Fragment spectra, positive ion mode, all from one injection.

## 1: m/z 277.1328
91.0543 ... 8 "C7H7+"
103.0541 ... 14 "C8H7+"
115.0549 ... 10 "C9H7+"
117.0697 ... 13 "C9H9+"
128.0614 ... 4
130.0648 ... 9 "C9H8N+"
143.0727 ... 12 "C10H9N+•"
144.0803 ... 23 "C10H10N+"
154.0650 ... 6 "C11H8N+"
155.0605 ... 12 "C10H7N2+"
171.0908 ... 11 "C11H11N2+"
199.0857 ... 95 "C12H11N2O+ (loss of C6H6)"
200.0883 ... 8
277.1328 ... 100 "C18H17N2O+ (precursor)"
Assignment: The ion is C18H17N2O+. RT = 8.0 min

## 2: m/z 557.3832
81.0681 ... 12
85.0653 ... 28 "C5H9O+"
95.0842 ... 12
109.0641 ... 14 "C7H9O+"
111.0806 ... 15 "C7H11O+"
113.0959 ... 100 "C7H13O+"
123.0806 ... 35 "C8H11O+"
125.0604 ... 17 "C7H9O2+"
125.0958 ... 44 "C8H13O+"
141.0903 ... 71 "C8H13O2+"
151.0759 ... 11 "C9H11O2+"
172.0960 ... 23
221.1329 ... 9 "C17H17+"
235.1475 ... 19 "C18H19+"
Assignment: The ion is C34H53O6+. RT = 8.1 min

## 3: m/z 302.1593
60.0449 ... 7 "C2H6NO+"
69.0333 ... 19 "C4H5O+"
73.0292 ... 5 "C3H5O2+"
85.0654 ... 5 "C5H9O+"
95.0490 ... 56 "C6H7O+"
113.0597 ... 100 "C6H9O2+"
131.0701 ... 67 "C6H11O3+"
172.0968 ... 80 "C8H14NO3+"
Assignment: Ion formula probably C14H24NO6+. RT = 8.2 min

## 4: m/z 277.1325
91.0541 ... 5 "C7H7+"
94.0527 ... 10 "C5H6N2+•"
103.0544 ... 6 "C8H7+"
105.0340 ... 9 "C7H5O+"
115.0544 ... 14 "C9H7+"
130.0652 ... 4 "C9H8N+"
154.0656 ... 4 "C11H8N+"
170.0835 ... 11 "C11H10N2+•"
171.0909 ... 8 "C11H11N2+"
181.0758 ... 4 "C12H9N2+ (loss of C6H8O)"
199.0866 ... 3
259.1226 ... 78 "C18H15N2+ (loss of H2O)"
260.1265 ... 11
277.1330 ... 100 "C18H17N2O+ (precursor)"
Assignment: The ion is C18H17N2O+. RT = 8.1 min

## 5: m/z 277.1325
91.0541 ... 6 "C7H7+"
103.0544 ... 7 "C8H7+"
115.0544 ... 9 "C9H7+"
117.0699 ... 9 "C9H9+"
128.0620 ... 7
130.0661 ... 4 "C9H8N+"
143.0720 ... 10 "C10H9N+•"
144.0803 ... 16 "C10H10N+"
155.0604 ... 10 "C10H7N2+"
171.0918 ... 5 "C11H11N2+"
183.0931 ... 6
199.0858 ... 67 "C12H11N2O+ (loss of C6H6)"
200.0887 ... 5
277.1324 ... 100 "C18H17N2O+ (precursor)"
Assignment: The ion is C18H17N2O+. Likely class: Diazines. RT = 8.0 min

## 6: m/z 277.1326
81.0448 ... 6 "C4H5N2+"
91.0541 ... 14 "C7H7+"
154.0644 ... 29 "C11H8N+"
159.0918 ... 6 "C10H11N2+"
181.0755 ... 100 "C12H9N2+ (loss of C6H8O)"
182.0807 ... 12
259.1228 ... 55 "C18H15N2+ (loss of H2O)"
260.1295 ... 63
261.1344 ... 11
277.1340 ... 41 "C18H17N2O+ (precursor)"
Assignment: The ion is C18H17N2O+. RT = 8.3 min

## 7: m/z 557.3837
85.0647 ... 25 "C5H9O+"
101.0603 ... 17 "C5H9O2+"
111.0800 ... 14 "C7H11O+"
113.0960 ... 84 "C7H13O+"
123.0803 ... 17 "C8H11O+"
125.0596 ... 47 "C7H9O2+"
125.0962 ... 100 "C8H13O+"
141.0910 ... 36 "C8H13O2+"
145.1002 ... 18 "C11H13+"
149.0959 ... 14 "C10H13O+"
157.1012 ... 18 "C12H13+"
172.0968 ... 24
195.1015 ... 14 "C11H15O3+"
237.1503 ... 19
Assignment: The ion is C34H53O6+. RT = 8.3 min

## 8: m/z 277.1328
91.0538 ... 6 "C7H7+"
115.0535 ... 3 "C9H7+"
117.0560 ... 3
128.0620 ... 8 "C10H8+•"
129.0695 ... 8 "C10H9+"
154.0644 ... 4 "C11H8N+"
155.0604 ... 7 "C10H7N2+"
156.0795 ... 3
172.0751 ... 3 "C11H10NO+"
183.0913 ... 14 "C12H11N2+ (loss of C6H6O)"
199.0859 ... 26 "C12H11N2O+ (loss of C6H6)"
200.0921 ... 3
201.1015 ... 6 "C12H13N2O+ (loss of C6H4)"
277.1328 ... 100 "C18H17N2O+ (precursor)"
Assignment: The ion is C18H17N2O+. RT = 8.0 min

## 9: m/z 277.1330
81.0447 ... 30 "C4H5N2+"
82.0478 ... 1
91.0544 ... 29 "C7H7+"
92.0583 ... 2
159.0907 ... 13 "C10H11N2+"
160.0942 ... 2
199.0869 ... 4 "C12H11N2O+ (loss of C6H6)"
259.1201 ... 2
277.1326 ... 100 "C18H17N2O+ (precursor)"
Assignment: The ion is C18H17N2O+. RT = 8.3 min

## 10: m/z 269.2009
93.0570 ... 5
107.0604 ... 11 "C6H7N2+"
167.0717 ... 2
183.0906 ... 5
184.0987 ... 100 "C12H12N2+•"
185.1053 ... 28
Assignment: C18H24N2, seen as [M+H]+; assigned to 6PPD, CC(C)CC(C)Nc1ccc(Nc2ccccc2)cc1. Likely class: Organonitrogen compounds. RT = 7.9 min.
Possible structures for C18H24N2 [M+H]+ (probability): 6PPD, CC(C)CC(C)Nc1ccc(Nc2ccccc2)cc1: 0.96; not listed: 0.04

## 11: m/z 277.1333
91.0541 ... 11 "C7H7+"
103.0535 ... 9 "C8H7+"
115.0544 ... 8 "C9H7+"
117.0690 ... 14 "C9H9+"
130.0650 ... 7 "C9H8N+"
143.0724 ... 12 "C10H9N+•"
144.0805 ... 27 "C10H10N+"
145.0640 ... 4 "C10H9O+"
154.0637 ... 6
155.0596 ... 14 "C10H7N2+"
171.0909 ... 8 "C11H11N2+"
199.0862 ... 100 "C12H11N2O+ (loss of C6H6)"
200.0885 ... 8
277.1325 ... 90 "C18H17N2O+ (precursor)"
Assignment: The ion is C18H17N2O+. RT = 8.0 min

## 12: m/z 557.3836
81.0699 ... 10 "C6H9+"
85.0644 ... 22 "C5H9O+"
113.0594 ... 9 "C6H9O2+"
113.0958 ... 100 "C7H13O+"
123.0808 ... 24 "C8H11O+"
125.0591 ... 10 "C7H9O2+"
125.0958 ... 29 "C8H13O+"
141.0912 ... 69 "C8H13O2+"
153.0929 ... 10
171.1166 ... 9 "C13H15+"
172.0964 ... 30
197.1296 ... 12
235.1449 ... 13
291.2098 ... 12 "C22H27+"
Assignment: The ion is C34H53O6+. RT = 8.1 min

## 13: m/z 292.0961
91.0536 ... 9 "C7H7+"
165.0686 ... 7
191.0854 ... 32 "C15H11+"
192.0870 ... 6
202.0791 ... 9
217.0878 ... 37 "C16H11N+•"
218.0928 ... 7
246.0932 ... 25
256.0786 ... 7
257.0837 ... 6
264.1011 ... 19 "C17H14NO2+ (loss of CO)"
274.0865 ... 98 "C18H12NO2+ (loss of H2O)"
275.0733 ... 10
292.0963 ... 100 "C18H14NO3+ (precursor)"
Assignment: Ion C18H14NO3+, likely [M+H]+ of C18H13NO3; structure open. RT = 8.3 min

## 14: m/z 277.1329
91.0536 ... 5 "C7H7+"
94.0522 ... 10 "C5H6N2+•"
103.0540 ... 5 "C8H7+"
105.0335 ... 7 "C7H5O+"
115.0542 ... 14 "C9H7+"
130.0648 ... 3
154.0651 ... 3
170.0831 ... 11 "C11H10N2+•"
171.0905 ... 6
181.0758 ... 4 "C12H9N2+ (loss of C6H8O)"
199.0859 ... 3
259.1223 ... 87 "C18H15N2+ (loss of H2O)"
260.1255 ... 11
277.1327 ... 100 "C18H17N2O+ (precursor)"
Assignment: The ion is C18H17N2O+. RT = 8.1 min

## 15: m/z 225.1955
55.0543 ... 2 "C4H7+"
61.0398 ... 2
83.0860 ... 6 "C6H11+ (*C1CCCCC1)"
100.1120 ... 32 "C6H14N+ (*NC1CCCCC1)"
101.1157 ... 1
143.1180 ... 19 "C7H15N2O+ (*NC(=O)NC1CCCCC1)"
144.1214 ... 1
225.1960 ... 100 "C13H25N2O+ (precursor)"
Assignment: C13H24N2O, seen as [M+H]+; assigned to Dicyclohexylurea, O=C(NC1CCCCC1)NC1CCCCC1. RT = 8.0 min.
Possible structures for C13H24N2O [M+H]+ (probability): Dicyclohexylurea, O=C(NC1CCCCC1)NC1CCCCC1: 0.98; not listed: 0.02

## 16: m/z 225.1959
55.0548 ... 4 "C4H7+"
61.0399 ... 6
83.0851 ... 10 "C6H11+ (*C1CCCCC1)"
100.1117 ... 37 "C6H14N+ (*NC1CCCCC1)"
101.1146 ... 2
143.1174 ... 29 "C7H15N2O+ (*NC(=O)NC1CCCCC1)"
225.1960 ... 100 "C13H25N2O+ (precursor)"
Assignment: C13H24N2O, seen as [M+H]+; assigned to Dicyclohexylurea, O=C(NC1CCCCC1)NC1CCCCC1. RT = 8.0 min.
Possible structures for C13H24N2O [M+H]+ (probability): Dicyclohexylurea, O=C(NC1CCCCC1)NC1CCCCC1: 0.99; not listed: 0.01

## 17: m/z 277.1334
81.0443 ... 13 "C4H5N2+"
91.0540 ... 27 "C7H7+"
130.0685 ... 4
154.0659 ... 22 "C11H8N+"
155.0590 ... 6
181.0755 ... 100 "C12H9N2+ (loss of C6H8O)"
182.0804 ... 6
259.1227 ... 34 "C18H15N2+ (loss of H2O)"
260.1300 ... 57 "C18H16N2+•"
277.1328 ... 77 "C18H17N2O+ (precursor)"
Assignment: The ion is C18H17N2O+. RT = 8.3 min

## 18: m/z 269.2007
93.0563 ... 3
107.0597 ... 13 "C6H7N2+"
167.0647 ... 5
183.0924 ... 8 "C12H11N2+ (loss of C6H14)"
184.0994 ... 100 "C12H12N2+•"
185.1062 ... 20
186.1095 ... 4
Assignment: C18H24N2, seen as [M+H]+; assigned to 6PPD, CC(C)CC(C)Nc1ccc(Nc2ccccc2)cc1. Likely class: Organonitrogen compounds. RT = 7.9 min.
Possible structures for C18H24N2 [M+H]+ (probability): 6PPD, CC(C)CC(C)Nc1ccc(Nc2ccccc2)cc1: 0.95; not listed: 0.05

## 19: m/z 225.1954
55.0542 ... 2 "C4H7+"
61.0401 ... 2
83.0854 ... 6 "C6H11+ (*C1CCCCC1)"
100.1120 ... 33 "C6H14N+ (*NC1CCCCC1)"
101.1146 ... 1
143.1174 ... 20 "C7H15N2O+ (*NC(=O)NC1CCCCC1)"
144.1219 ... 1
225.1954 ... 100 "C13H25N2O+ (precursor)"
Assignment: C13H24N2O, seen as [M+H]+; assigned to Dicyclohexylurea, O=C(NC1CCCCC1)NC1CCCCC1. RT = 8.0 min.
Possible structures for C13H24N2O [M+H]+ (probability): Dicyclohexylurea, O=C(NC1CCCCC1)NC1CCCCC1: 0.98; not listed: 0.02

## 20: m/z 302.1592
60.0447 ... 5 "C2H6NO+"
67.0545 ... 4
69.0338 ... 15 "C4H5O+"
73.0286 ... 3
95.0491 ... 54 "C6H7O+"
96.0529 ... 4
113.0597 ... 96 "C6H9O2+"
114.0637 ... 5
131.0700 ... 67 "C6H11O3+"
172.0966 ... 100 "C8H14NO3+"
173.1010 ... 4
186.1267 ... 5
225.1924 ... 3
Assignment: Ion formula probably C14H24NO6+. RT = 8.2 min

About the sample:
Source: Streptomyces sp. BRA-346
Instrument: ESI-qQTOF Impact II
This injection: extract: ethyl acetate crude extract; treatment: no elicitor; method: positive mode UPLC-MS/MS; medium: A1 medium
Study: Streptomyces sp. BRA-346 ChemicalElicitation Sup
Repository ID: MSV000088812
